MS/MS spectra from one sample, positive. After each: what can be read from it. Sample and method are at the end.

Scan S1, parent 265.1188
67.0548; 76 C5H7+,
69.0704; 56 C5H9+,
81.0704; 100 C6H9+,
93.0704; 89 C7H9+,
95.0860; 85 C7H11+,
99.0446; 80 C5H7O2+,
107.0858; 58 C8H11+,
121.1013; 65,
135.0802; 65 C9H11O+,
247.1329; 79
Annotation: Composition C13H17N2O4+; not identified further. Estimated probability 0.95. tR 440 s.

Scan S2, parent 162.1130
60.0815; 18 C3H10N+,
85.0292; 8 C4H5O2+ (C3H11NO lost),
100.0760; 4 C5H10NO+ (C2H6O2 lost),
102.0919; 6 C5H12NO+ (C2H4O2 lost),
103.0394; 24 C4H7O3+ (C3H9N lost),
106.0737; 5,
122.0589; 3,
134.0600; 3,
134.0694; 3,
162.1127; 100 precursor
Annotation: Composition C7H16NO3+; not identified further. Estimated probability 1.00. tR 727 s.

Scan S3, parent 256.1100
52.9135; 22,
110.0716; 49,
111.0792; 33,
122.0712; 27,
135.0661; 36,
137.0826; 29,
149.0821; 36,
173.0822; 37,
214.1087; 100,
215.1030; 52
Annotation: Not annotated. tR 638 s.

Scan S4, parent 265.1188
67.0549; 55 C5H7+,
81.0705; 100 C6H9+,
93.0704; 99 C7H9+,
95.0497; 51 C6H7O+,
95.0860; 80 C7H11+,
99.0445; 76 C5H7O2+,
105.0706; 49 C8H9+,
119.0858; 51 C9H11+,
121.1016; 60,
247.1323; 72
Annotation: Composition C13H17N2O4+; not identified further. Estimated probability 0.95. tR 453 s.

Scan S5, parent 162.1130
60.0815; 13 C3H10N+,
85.0290; 8 C4H5O2+ (C3H11NO lost),
100.0760; 7 C5H10NO+ (C2H6O2 lost),
102.0917; 4 C5H12NO+ (C2H4O2 lost),
103.0394; 18 C4H7O3+ (C3H9N lost),
121.0764; 3,
122.0591; 3,
135.0665; 3,
138.9925; 3,
162.1126; 100 precursor
Annotation: Composition C7H16NO3+; not identified further. Estimated probability 1.00. tR 725 s.

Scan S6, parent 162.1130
60.0815; 18 C3H10N+,
85.0287; 7 C4H5O2+ (C3H11NO lost),
100.0760; 5 C5H10NO+ (C2H6O2 lost),
102.0917; 6 C5H12NO+ (C2H4O2 lost),
103.0393; 24 C4H7O3+ (C3H9N lost),
106.0655; 2,
106.0737; 4,
135.0665; 3,
147.0401; 3,
162.1126; 100 precursor
Annotation: Composition C7H16NO3+; not identified further. Estimated probability 1.00. tR 726 s.

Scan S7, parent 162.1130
60.0815; 16 C3H10N+,
85.0289; 7 C4H5O2+ (C3H11NO lost),
100.0758; 5 C5H10NO+ (C2H6O2 lost),
102.0919; 4 C5H12NO+ (C2H4O2 lost),
103.0394; 19 C4H7O3+ (C3H9N lost),
106.0737; 3,
120.0557; 3,
122.0589; 3,
138.9925; 2,
162.1127; 100 precursor
Annotation: Composition C7H16NO3+; not identified further. Estimated probability 1.00. tR 725 s.

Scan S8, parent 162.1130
60.0815; 24 C3H10N+,
85.0290; 9 C4H5O2+ (C3H11NO lost),
100.0761; 6 C5H10NO+ (C2H6O2 lost),
102.0920; 8 C5H12NO+ (C2H4O2 lost),
103.0394; 29 C4H7O3+ (C3H9N lost),
106.0738; 6,
111.9689; 4,
134.0692; 3,
147.0398; 5,
162.1130; 100 precursor
Annotation: Composition C7H16NO3+; not identified further. Estimated probability 1.00. tR 727 s.

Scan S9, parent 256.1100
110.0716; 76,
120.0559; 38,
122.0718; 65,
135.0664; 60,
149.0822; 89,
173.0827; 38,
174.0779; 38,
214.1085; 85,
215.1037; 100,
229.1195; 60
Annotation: No confident match or formula. tR 707 s.

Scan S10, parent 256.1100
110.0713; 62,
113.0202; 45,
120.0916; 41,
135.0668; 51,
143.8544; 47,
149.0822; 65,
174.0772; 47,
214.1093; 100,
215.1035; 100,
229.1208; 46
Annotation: Unknown. tR 668 s.

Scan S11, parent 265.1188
55.0551; 52 C4H7+,
69.0705; 60 C5H9+,
81.0704; 100 C6H9+,
93.0703; 90 C7H9+,
95.0496; 64 C6H7O+,
95.0859; 83 C7H11+,
99.0445; 73 C5H7O2+,
109.0651; 60 C7H9O+,
121.1013; 58,
247.1327; 70
Annotation: Composition C13H17N2O4+; not identified further. Estimated probability 0.95. tR 514 s.

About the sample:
Source given for the study: chemicals
MS platform: Q Exactive Plus
Preparation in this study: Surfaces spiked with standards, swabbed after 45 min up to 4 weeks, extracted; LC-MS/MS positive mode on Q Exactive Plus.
Run details: setting: Bench surface; dose: 0.1 uM; material: carnitine; time: 10080 min
Title: Swabbing Project Massive Documents data
MassIVE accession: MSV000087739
